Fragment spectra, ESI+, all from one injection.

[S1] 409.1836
271.131 23 C17H19O3+
285.146 20 C18H21O3+
299.126 22 C18H19O4+
303.156 19 C18H23O4+
313.141 31 C19H21O4+ loss of C2H8O4
317.135 19 C18H21O5+ loss of C3H8O3
331.152 39 C19H23O5+ loss of C2H6O3
345.166 21 C20H25O5+ loss of CH2O2 + H2O
349.161 22 C19H25O6+ loss of C2H4O2
359.146 34 C20H23O6+ loss of CH6O2
373.162 20 C21H25O6+ loss of 2 H2O
377.156 34 C20H25O7+ loss of CH4O
391.172 42 C21H27O7+ loss of H2O
409.181 100 C21H29O8+ (precursor)
Interpretation: C21H29O8+; most likely C21H28O8 as [M+H]+. No structure assigned. (p = 0.96). Elutes at 6.3 min.

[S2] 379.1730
241.120 11 C16H17O2+
255.136 12 C17H19O2+
259.131 12 C16H19O3+
273.147 14 C17H21O3+
283.131 12 C18H19O3+ loss of C2H8O4
301.141 20 C18H21O4+ loss of C2H6O3
315.157 15 C19H23O4+ loss of CH2O2 + H2O
319.152 15 C18H23O5+ loss of C2H4O2
329.136 13 C19H21O5+ loss of CH6O2
333.167 13 C19H25O5+ loss of CH2O2
343.151 12 C20H23O5+ loss of 2 H2O
347.145 14
361.161 26 C20H25O6+ loss of H2O
379.171 100 C20H27O7+ (precursor)
Interpretation: C20H27O7+; most likely C20H26O7 as [M+H]+. No structure assigned. (p = 0.96). Elutes at 6.3 min.

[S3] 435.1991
311.161 11 C20H23O3+
329.172 11 C20H25O4+
339.156 16 C21H23O4+ loss of C2H8O4
357.167 16 C21H25O5+ loss of C2H6O3
371.182 14 C22H27O5+ loss of CH2O2 + H2O
375.176 11 C21H27O6+ loss of C2H4O2
385.162 12 C22H25O6+ loss of CH6O2
389.193 15 C22H29O6+ loss of CH2O2
399.177 16 C23H27O6+ loss of 2 H2O
403.137 11
403.172 14 C22H27O7+ loss of CH4O
417.152 14
417.188 31 C23H29O7+ loss of H2O
435.197 100 C23H31O8+ (precursor)
Interpretation: C23H31O8+; most likely C23H30O8 as [M+H]+. No structure assigned. (p = 0.76). Elutes at 6.3 min.

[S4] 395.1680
257.115 21 C16H17O3+
285.110 19 C17H17O4+
289.141 18 C17H21O4+
299.125 21 C18H19O4+ loss of C2H8O4
303.120 19 C17H19O5+ loss of C3H8O3
317.136 33 C18H21O5+ loss of C2H6O3
331.151 19 C19H23O5+ loss of CH2O2 + H2O
335.146 19 C18H23O6+ loss of C2H4O2
345.131 23 C19H21O6+ loss of CH6O2
349.161 18 C19H25O6+ loss of CH2O2
363.140 24 C19H23O7+ loss of CH4O
377.157 28 C20H25O7+ loss of H2O
377.193 26
395.165 100 C20H27O8+ (precursor)
Interpretation: C20H27O8+; most likely C20H26O8 as [M+H]+. No structure assigned. (p = 0.96). Elutes at 6.4 min.

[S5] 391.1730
149.022 100 C8H5O3+
167.032 13 C8H7O4+
253.120 10 C17H17O2+
267.135 10 C18H19O2+
285.146 12 C18H21O3+
313.142 16 C19H21O4+ loss of C2H6O3
327.156 11 C20H23O4+ loss of CH2O2 + H2O
331.151 14 C19H23O5+ loss of C2H4O2
341.136 10 C20H21O5+ loss of CH6O2
345.167 13 C20H25O5+ loss of CH2O2
359.144 12
373.161 22 C21H25O6+ loss of H2O
373.198 10
391.171 88 C21H27O7+ (precursor)
Interpretation: Composition C21H27O7+; not identified further. (p = 1.00). Elutes at 6.4 min.

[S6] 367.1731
229.121 30 C15H17O2+
243.136 28 C16H19O2+
261.147 20 C16H21O3+
271.131 24 C17H19O3+ loss of C2H8O4
275.126 22 C16H19O4+ loss of C3H8O3
289.141 39 C17H21O4+ loss of C2H6O3
303.156 22 C18H23O4+ loss of CH2O2 + H2O
307.151 26 C17H23O5+ loss of C2H4O2
317.136 28 C18H21O5+ loss of CH6O2
321.166 21
331.152 21 C19H23O5+ loss of 2 H2O
335.145 27 C18H23O6+ loss of CH4O
349.162 38 C19H25O6+ loss of H2O
367.171 100 C19H27O7+ (precursor)
Interpretation: Composition C19H27O7+; not identified further. (p = 1.00). Elutes at 6.4 min.

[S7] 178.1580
120.080 2 C8H10N+ loss of C4H10
133.100 17 C10H13+ loss of C2H7N
134.095 2 C9H12N+ loss of C3H8
136.111 2 C9H14N+ loss of C3H6
137.078 2
148.111 1 C10H14N+ loss of C2H6
162.126 14 C11H16N+ loss of CH4
176.142 8
178.158 100 C12H20N+ (precursor)
Interpretation: C12H20N+; most likely C12H19N as [M+H]+. No structure assigned. Likely class: Benzene and substituted derivatives. (p = 0.98). Elutes at 6.4 min.
Structure candidates for C12H19N [M+H]+, most likely first: 2,6-Diisopropylaniline, CC(C)c1cccc(C(C)C)c1N: 0.31 | something else: 0.69

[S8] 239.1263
123.043 6 C7H7O2+
123.080 6 C8H11O+
133.100 9 C10H13+
137.095 6 C9H13O+
147.116 4 C11H15+ loss of C2H4O4
151.110 4 C10H15O+ loss of C3H4O3
161.095 10 C11H13O+ loss of C2H6O3
163.074 100 C10H11O2+ loss of C3H8O2
165.090 6 C10H13O2+ loss of C3H6O2
179.105 20 C11H15O2+ loss of C2H4O2
193.121 5 C12H17O2+ loss of CH2O2
207.100 8 C12H15O3+ loss of CH4O
221.116 6 C13H17O3+ loss of H2O
239.126 13 C13H19O4+ (precursor)
Interpretation: C13H19O4+; most likely C13H18O4 as [M+H]+. No structure assigned. (p = 0.83). Elutes at 6.4 min.

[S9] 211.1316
123.116 11 C9H15+ loss of C3H4O3
133.064 10 C9H9O+ loss of C3H10O2
133.100 65 C10H13+ loss of C2H6O3
137.059 11 C8H9O2+ loss of C4H10O
137.095 8 C9H13O+ loss of C3H6O2
147.116 40 C11H15+ loss of CH2O2 + H2O
151.111 46 C10H15O+ loss of C2H4O2
161.095 13 C11H13O+ loss of CH6O2
165.126 40 C11H17O+ loss of CH2O2
175.110 9 C12H15O+ loss of 2 H2O
179.105 29 C11H15O2+ loss of CH4O
183.137 71 C11H19O2+ loss of CO
193.121 12 C12H17O2+ loss of H2O
211.131 100 C12H19O3+ (precursor)
Interpretation: Composition C12H19O3+; not identified further. (p = 1.00). Elutes at 6.4 min.

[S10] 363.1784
215.105 16 C14H15O2+
243.136 15 C16H19O2+
257.115 14 C16H17O3+
257.152 17 C17H21O2+
267.136 14 C18H19O2+ loss of C2H8O4
271.131 15 C17H19O3+ loss of C3H8O3
285.146 30 C18H21O3+ loss of C2H6O3
299.162 27 C19H23O3+ loss of CH2O2 + H2O
303.157 22 C18H23O4+ loss of C2H4O2
317.172 21 C19H25O4+ loss of CH2O2
327.156 20 C20H23O4+ loss of 2 H2O
331.150 20
345.167 46 C20H25O5+ loss of H2O
363.176 100 C20H27O6+ (precursor)
Interpretation: C20H27O6+; most likely C20H26O6 as [M+H]+. No structure assigned. (p = 0.91). Elutes at 6.4 min.

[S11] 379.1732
241.121 16 C16H17O2+
255.136 18 C17H19O2+
273.147 18 C17H21O3+
283.130 16 C18H19O3+ loss of C2H8O4
287.125 18 C17H19O4+ loss of C3H8O3
301.141 30 C18H21O4+ loss of C2H6O3
315.156 19 C19H23O4+ loss of CH2O2 + H2O
319.151 22 C18H23O5+ loss of C2H4O2
329.136 21 C19H21O5+ loss of CH6O2
333.167 22 C19H25O5+ loss of CH2O2
343.151 16 C20H23O5+ loss of 2 H2O
347.146 23 C19H23O6+ loss of CH4O
361.162 32 C20H25O6+ loss of H2O
379.171 100 C20H27O7+ (precursor)
Interpretation: Composition C20H27O7+; not identified further. (p = 0.99). Elutes at 6.4 min.

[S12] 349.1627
229.121 21 C15H17O2+
243.136 19 C16H19O2+
257.115 13 C16H17O3+ loss of C3H8O3
257.152 16 C17H21O2+ loss of C2H4O4
271.131 23 C17H19O3+ loss of C2H6O3
285.146 20 C18H21O3+ loss of CH2O2 + H2O
289.141 21 C17H21O4+ loss of C2H4O2
299.126 12 C18H19O4+ loss of CH6O2
303.157 26 C18H23O4+ loss of CH2O2
313.141 12 C19H21O4+ loss of 2 H2O
317.135 16
331.151 29 C19H23O5+ loss of H2O
331.187 19
349.160 100 C19H25O6+ (precursor)
Interpretation: Composition C19H25O6+; not identified further. (p = 1.00). Elutes at 6.4 min.

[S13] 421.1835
311.126 9 C19H19O4+
315.156 10 C19H23O4+
325.141 13 C20H21O4+ loss of C2H8O4
343.151 17 C20H23O5+ loss of C2H6O3
357.166 11 C21H25O5+ loss of CH2O2 + H2O
361.161 10 C20H25O6+ loss of C2H4O2
371.147 10 C21H23O6+ loss of CH6O2
375.177 10 C21H27O6+ loss of CH2O2
385.162 9 C22H25O6+ loss of 2 H2O
385.198 9
389.156 14 C21H25O7+ loss of CH4O
403.172 23 C22H27O7+ loss of H2O
403.208 11
421.181 100 C22H29O8+ (precursor)
Interpretation: Composition C22H29O8+; not identified further. (p = 1.00). Elutes at 6.4 min.

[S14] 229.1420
133.100 41 C10H13+ loss of C2H8O4
151.111 76 C10H15O+ loss of C2H6O3
161.095 13 C11H13O+ loss of CH8O3
179.105 100 C11H15O2+ loss of CH6O2
183.136 5 C11H19O2+ loss of CH2O2
197.116 4 C11H17O3+ loss of CH4O
211.131 20 C12H19O3+ loss of H2O
Interpretation: C12H21O4+; most likely C12H20O4 as [M+H]+. No structure assigned. (p = 0.98). Elutes at 6.4 min.

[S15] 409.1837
271.131 19 C17H19O3+
285.146 21 C18H21O3+
299.126 19 C18H19O4+
303.157 17 C18H23O4+
313.141 21 C19H21O4+ loss of C2H8O4
317.136 18 C18H21O5+ loss of C3H8O3
331.151 33 C19H23O5+ loss of C2H6O3
349.161 18 C19H25O6+ loss of C2H4O2
359.146 26 C20H23O6+ loss of CH6O2
363.177 17 C20H27O6+ loss of CH2O2
373.161 19 C21H25O6+ loss of 2 H2O
377.156 29 C20H25O7+ loss of CH4O
391.172 29 C21H27O7+ loss of H2O
409.181 100 C21H29O8+ (precursor)
Interpretation: C21H29O8+; most likely C21H28O8 as [M+H]+. No structure assigned. (p = 0.93). Elutes at 6.5 min.

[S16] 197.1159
121.100 6 C9H13+ loss of C2H4O3
123.079 100 C8H11O+ loss of C3H6O2
133.100 9 C10H13+ loss of CH2O2 + H2O
137.058 5 C8H9O2+ loss of C3H8O
137.095 39 C9H13O+ loss of C2H4O2
147.079 22 C10H11O+ loss of CH6O2
151.110 10 C10H15O+ loss of CH2O2
161.095 4 C11H13O+ loss of 2 H2O
165.090 72 C10H13O2+ loss of CH4O
179.105 14 C11H15O2+ loss of H2O
197.116 16 C11H17O3+ (precursor)
Interpretation: Composition C11H17O3+; not identified further. (p = 1.00). Elutes at 6.5 min.

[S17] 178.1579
120.080 2 C8H10N+ loss of C4H10
133.100 18 C10H13+ loss of C2H7N
134.095 2 C9H12N+ loss of C3H8
136.111 2 C9H14N+ loss of C3H6
137.078 2
162.126 15 C11H16N+ loss of CH4
176.142 8
178.158 100 C12H20N+ (precursor)
Interpretation: C12H20N+; most likely C12H19N as [M+H]+. No structure assigned. Likely class: Benzene and substituted derivatives. (p = 0.98). Elutes at 6.5 min.
Structure candidates for C12H19N [M+H]+, most likely first: 2,6-Diisopropylaniline, CC(C)c1cccc(C(C)C)c1N: 0.31 | something else: 0.69

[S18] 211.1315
123.080 14 C8H11O+ loss of C4H8O2
123.116 10 C9H15+ loss of C3H4O3
133.100 87 C10H13+ loss of C2H6O3
137.059 6 C8H9O2+ loss of C4H10O
137.095 18 C9H13O+ loss of C3H6O2
147.116 21 C11H15+ loss of CH2O2 + H2O
151.074 13 C9H11O2+ loss of C3H8O
151.111 100 C10H15O+ loss of C2H4O2
161.095 24 C11H13O+ loss of CH6O2
165.126 16 C11H17O+ loss of CH2O2
179.105 94 C11H15O2+ loss of CH4O
183.137 42 C11H19O2+ loss of CO
193.121 10 C12H17O2+ loss of H2O
211.131 37 C12H19O3+ (precursor)
Interpretation: Composition C12H19O3+; not identified further. (p = 1.00). Elutes at 6.5 min.

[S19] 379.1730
241.120 9 C16H17O2+
255.136 10 C17H19O2+
273.147 9 C17H21O3+
283.131 9 C18H19O3+ loss of C2H8O4
287.126 8 C17H19O4+ loss of C3H8O3
301.141 15 C18H21O4+ loss of C2H6O3
315.157 10 C19H23O4+ loss of CH2O2 + H2O
319.152 13 C18H23O5+ loss of C2H4O2
329.136 10 C19H21O5+ loss of CH6O2
333.167 12 C19H25O5+ loss of CH2O2
347.146 13 C19H23O6+ loss of CH4O
361.162 20 C20H25O6+ loss of H2O
361.198 9
379.171 100 C20H27O7+ (precursor)
Interpretation: Composition C20H27O7+; not identified further. (p = 1.00). Elutes at 6.5 min.

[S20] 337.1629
199.110 12 C14H15O+
213.125 12 C15H17O+
217.121 18 C14H17O2+
231.136 19 C15H19O2+
245.116 15 C15H17O3+ loss of C3H8O3
259.131 24 C16H19O3+ loss of C2H6O3
273.146 18 C17H21O3+ loss of CH2O2 + H2O
277.141 20 C16H21O4+ loss of C2H4O2
291.156 21 C17H23O4+ loss of CH2O2
301.141 13 C18H21O4+ loss of 2 H2O
305.135 14 C17H21O5+ loss of CH4O
319.151 28 C18H23O5+ loss of H2O
319.186 13
337.160 100 C18H25O6+ (precursor)
Interpretation: Composition C18H25O6+; not identified further. (p = 1.00). Elutes at 6.5 min.

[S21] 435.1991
339.157 13 C21H23O4+ loss of C2H8O4
343.151 10 C20H23O5+ loss of C3H8O3
357.167 16 C21H25O5+ loss of C2H6O3
371.182 12 C22H27O5+ loss of CH2O2 + H2O
375.177 11 C21H27O6+ loss of C2H4O2
385.162 16 C22H25O6+ loss of CH6O2
389.193 11 C22H29O6+ loss of CH2O2
399.177 15 C23H27O6+ loss of 2 H2O
403.137 9
403.172 13 C22H27O7+ loss of CH4O
417.150 9
417.188 29 C23H29O7+ loss of H2O
417.224 12
435.197 100 C23H31O8+ (precursor)
Interpretation: C23H31O8+; most likely C23H30O8 as [M+H]+. No structure assigned. (p = 0.87). Elutes at 6.5 min.

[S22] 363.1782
229.121 14 C15H17O2+
243.136 17 C16H19O2+
257.152 20 C17H21O2+
271.131 14 C17H19O3+ loss of C3H8O3
271.168 13 C18H23O2+ loss of C2H4O4
285.146 28 C18H21O3+ loss of C2H6O3
299.162 22 C19H23O3+ loss of CH2O2 + H2O
303.120 15 C17H19O5+ loss of C3H8O
303.156 21 C18H23O4+ loss of C2H4O2
317.172 25 C19H25O4+ loss of CH2O2
327.157 18 C20H23O4+ loss of 2 H2O
331.150 18 C19H23O5+ loss of CH4O
345.167 40 C20H25O5+ loss of H2O
363.176 100 C20H27O6+ (precursor)
Interpretation: Composition C20H27O6+; not identified further. (p = 1.00). Elutes at 6.5 min.

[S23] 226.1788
134.103 6
138.090 8 C8H12NO+ loss of C5H12O
139.987 9
140.995 13
148.035 7
148.119 7
161.968 13
180.173 29 C12H22N+ loss of CH2O2
184.984 10
194.124 8
198.183 7 C12H24NO+ loss of CO
206.105 10
208.168 62 C13H22NO+ loss of H2O
226.178 100 C13H24NO2+ (precursor)
Interpretation: Composition C13H24NO2+; not identified further. (p = 0.98). Elutes at 6.6 min.

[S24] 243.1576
133.100 23 C10H13+
135.079 9
142.158 15
143.161 18
147.116 41 C11H15+ loss of C2H8O4
151.111 18 C10H15O+ loss of C3H8O3
161.131 7 C12H17+ loss of CH6O4
165.126 25 C11H17O+ loss of C2H6O3
175.110 12 C12H15O+ loss of CH8O3
185.208 6
187.224 14
193.121 71 C12H17O2+ loss of CH6O2
211.131 100 C12H19O3+ loss of CH4O
225.147 11 C13H21O3+ loss of H2O
Interpretation: C13H23O4+; most likely C13H22O4 as [M+H]+. No structure assigned. (p = 0.95). Elutes at 6.6 min.

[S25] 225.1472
121.100 34 C9H13+
123.080 34 C8H11O+
133.100 66 C10H13+ loss of C3H8O3
135.079 44 C9H11O+ loss of C4H10O2
147.116 84 C11H15+ loss of C2H6O3
151.111 63 C10H15O+ loss of C3H6O2
161.131 39 C12H17+ loss of CH2O2 + H2O
165.090 62 C10H13O2+ loss of C3H8O
165.126 55 C11H17O+ loss of C2H4O2
175.110 37 C12H15O+ loss of CH6O2
179.142 37 C12H19O+ loss of CH2O2
193.121 100 C12H17O2+ loss of CH4O
207.136 59 C13H19O2+ loss of H2O
225.147 60 C13H21O3+ (precursor)
Interpretation: Composition C13H21O3+; not identified further. (p = 1.00). Elutes at 6.6 min.

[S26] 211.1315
123.079 18 C8H11O+ loss of C4H8O2
123.116 17 C9H15+ loss of C3H4O3
133.100 65 C10H13+ loss of C2H6O3
135.079 23 C9H11O+ loss of C3H8O2
137.095 100 C9H13O+ loss of C3H6O2
147.116 46 C11H15+ loss of CH2O2 + H2O
151.074 23 C9H11O2+ loss of C3H8O
151.111 98 C10H15O+ loss of C2H4O2
161.095 15 C11H13O+ loss of CH6O2
165.126 43 C11H17O+ loss of CH2O2
175.110 28 C12H15O+ loss of 2 H2O
179.105 79 C11H15O2+ loss of CH4O
193.121 52 C12H17O2+ loss of H2O
211.131 92 C12H19O3+ (precursor)
Interpretation: Composition C12H19O3+; not identified further. (p = 1.00). Elutes at 6.6 min.

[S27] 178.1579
120.080 3 C8H10N+ loss of C4H10
133.100 17 C10H13+ loss of C2H7N
134.095 2 C9H12N+ loss of C3H8
136.111 2 C9H14N+ loss of C3H6
137.078 2
148.111 1 C10H14N+ loss of C2H6
162.126 14 C11H16N+ loss of CH4
176.142 8
178.158 100 C12H20N+ (precursor)
Interpretation: C12H20N+; most likely C12H19N as [M+H]+. No structure assigned. Likely class: Benzene and substituted derivatives. (p = 0.98). Elutes at 6.6 min.
Structure candidates for C12H19N [M+H]+, most likely first: 2,6-Diisopropylaniline, CC(C)c1cccc(C(C)C)c1N: 0.31 | something else: 0.69

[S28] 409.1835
229.120 17 C15H17O2+
271.131 23 C17H19O3+
285.146 18 C18H21O3+
299.126 22 C18H19O4+
313.141 22 C19H21O4+ loss of C2H8O4
317.136 21 C18H21O5+ loss of C3H8O3
331.151 29 C19H23O5+ loss of C2H6O3
345.167 17 C20H25O5+ loss of CH2O2 + H2O
349.161 18 C19H25O6+ loss of C2H4O2
359.146 26 C20H23O6+ loss of CH6O2
363.176 19 C20H27O6+ loss of CH2O2
377.156 29 C20H25O7+ loss of CH4O
391.172 36 C21H27O7+ loss of H2O
409.181 100 C21H29O8+ (precursor)
Interpretation: C21H29O8+; most likely C21H28O8 as [M+H]+. No structure assigned. (p = 0.93). Elutes at 6.6 min.

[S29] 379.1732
229.142 20 C12H21O4+
241.120 15 C16H17O2+
255.136 17 C17H19O2+
273.146 15 C17H21O3+
287.125 15 C17H19O4+ loss of C3H8O3
301.141 31 C18H21O4+ loss of C2H6O3
315.156 15 C19H23O4+ loss of CH2O2 + H2O
319.151 21 C18H23O5+ loss of C2H4O2
329.136 16 C19H21O5+ loss of CH6O2
333.167 17 C19H25O5+ loss of CH2O2
347.145 21 C19H23O6+ loss of CH4O
361.162 27 C20H25O6+ loss of H2O
361.198 16
379.171 100 C20H27O7+ (precursor)
Interpretation: C20H27O7+; most likely C20H26O7 as [M+H]+. No structure assigned. (p = 0.86). Elutes at 6.6 min.

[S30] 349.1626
225.125 11 C16H17O+
229.120 15 C15H17O2+
243.136 21 C16H19O2+
253.120 11 C17H17O2+ loss of C2H8O4
257.151 12 C17H21O2+ loss of C2H4O4
271.131 28 C17H19O3+ loss of C2H6O3
285.147 19 C18H21O3+ loss of CH2O2 + H2O
289.141 20 C17H21O4+ loss of C2H4O2
299.125 15 C18H19O4+ loss of CH6O2
303.157 22 C18H23O4+ loss of CH2O2
317.135 15 C18H21O5+ loss of CH4O
331.152 32 C19H23O5+ loss of H2O
331.187 20
349.160 100 C19H25O6+ (precursor)
Interpretation: Composition C19H25O6+; not identified further. (p = 1.00). Elutes at 6.6 min.

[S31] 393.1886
255.136 13 C17H19O2+
287.125 14 C17H19O4+
287.162 12 C18H23O3+
297.146 16 C19H21O3+ loss of C2H8O4
301.141 16 C18H21O4+ loss of C3H8O3
315.157 26 C19H23O4+ loss of C2H6O3
329.172 16 C20H25O4+ loss of CH2O2 + H2O
333.166 14
343.152 15 C20H23O5+ loss of CH6O2
347.183 19 C20H27O5+ loss of CH2O2
357.168 14 C21H25O5+ loss of 2 H2O
361.161 18 C20H25O6+ loss of CH4O
375.177 28 C21H27O6+ loss of H2O
393.186 100 C21H29O7+ (precursor)
Interpretation: C21H29O7+; most likely C21H28O7 as [M+H]+. No structure assigned. (p = 0.78). Elutes at 6.6 min.

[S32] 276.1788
121.100 14 C9H13+
131.085 11 C10H11+
149.095 79 C10H13O+
177.090 16 C11H13O2+ loss of C2H13NO3
181.121 19 C11H17O2+ loss of C2H9NO3
195.100 100 C11H15O3+ loss of C2H11NO2
227.126 58 C12H19O4+ loss of CH7NO
Interpretation: Composition C13H26NO5+; not identified further. Likely class: Fatty Acyls. (p = 1.00). Elutes at 6.6 min.

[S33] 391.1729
149.022 100 C8H5O3+
167.033 12 C8H7O4+
253.120 8 C17H17O2+
285.146 10 C18H21O3+
299.125 8 C18H19O4+ loss of C3H8O3
313.141 11 C19H21O4+ loss of C2H6O3
327.157 8 C20H23O4+ loss of CH2O2 + H2O
331.151 10 C19H23O5+ loss of C2H4O2
341.135 10 C20H21O5+ loss of CH6O2
345.167 12 C20H25O5+ loss of CH2O2
359.145 11 C20H23O6+ loss of CH4O
373.162 18 C21H25O6+ loss of H2O
373.198 12
391.171 83 C21H27O7+ (precursor)
Interpretation: Composition C21H27O7+; not identified further. (p = 1.00). Elutes at 6.7 min.

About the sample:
Listed for the study as a whole: Synechococcus, environmental samples
Acquired on: Orbitrap Fusion
Preparation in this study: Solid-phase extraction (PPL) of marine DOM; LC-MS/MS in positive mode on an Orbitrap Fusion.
Sample metadata: material: marine DOM (PPL extract); method: positive mode MS2, Orbitrap Fusion
Study: DOM Interlab-LCMS 2021 - lab20
Tags: DOM, Inter-Lab study
